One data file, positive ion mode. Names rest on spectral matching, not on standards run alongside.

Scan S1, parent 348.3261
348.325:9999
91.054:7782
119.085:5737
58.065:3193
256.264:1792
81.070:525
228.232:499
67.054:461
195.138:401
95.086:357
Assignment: Ion formula C23H42NO+; adduct and structure open. RT 354 s.
Annotated peaks: 58.065 = C3H8N+; 67.054 = C5H7+; 81.070 = C6H9+; 91.054 = C7H7+; 95.086 = C7H11+; 119.085 = C9H11+; 228.232 = C14H30NO+ (loss of C9H12); 256.264 = C16H34NO+ (loss of C7H8); 348.325 = C23H42NO+ (precursor)

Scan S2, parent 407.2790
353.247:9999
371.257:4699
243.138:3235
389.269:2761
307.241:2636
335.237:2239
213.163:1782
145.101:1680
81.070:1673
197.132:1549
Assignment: C24H38O5, seen as [M+H]+. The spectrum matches 3-alpha-7-beta-12-keto, CC(CCC(=O)O)C1CCC2C3C(O)CC4CC(O)CCC4(C)C3CC(=O)C12C (MSI level 2). RT 353 s.
Annotated peaks: 81.070 = C6H9+; 145.101 = C11H13+; 197.132 = C15H17+; 213.163 = C16H21+ (loss of C8H18O5); 307.241 = C23H31+ (loss of CH8O5); 335.237 = C24H31O+ (loss of H8O4); 353.247 = C24H33O2+ (loss of 3 H2O); 371.257 = C24H35O3+ (loss of 2 H2O); 389.269 = C24H37O4+ (loss of H2O)

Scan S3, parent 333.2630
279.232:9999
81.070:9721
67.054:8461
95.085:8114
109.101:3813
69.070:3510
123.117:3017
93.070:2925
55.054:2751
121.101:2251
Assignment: C18H37O5+; most likely C18H36O5 as [M+H]+. No structure assigned. RT 354 s.
Annotated peaks: 55.054 = C4H7+; 67.054 = C5H7+; 69.070 = C5H9+; 81.070 = C6H9+; 93.070 = C7H9+; 95.085 = C7H11+; 109.101 = C8H13+; 121.101 = C9H13+; 123.117 = C9H15+; 279.232 = C18H31O2+ (loss of 3 H2O)
Structure candidates for C18H36O5 [M+H]+, most likely first: CCCCCC(O)C(O)CC(O)CCCCCCCCC(=O)O (in silico): 0.05; 9,10,13-trihydroxystearic acid, CCCCCC(O)CCC(O)C(O)CCCCCCCC(=O)O: 0.04; 9,12,13-trihydroxyoctadecanoic acid, CCCCCC(O)C(O)CCC(O)CCCCCCCC(=O)O (in silico): 0.03; not listed: 0.88

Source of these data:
Sample origin: Mus musculus
MS platform: Q Exactive
Data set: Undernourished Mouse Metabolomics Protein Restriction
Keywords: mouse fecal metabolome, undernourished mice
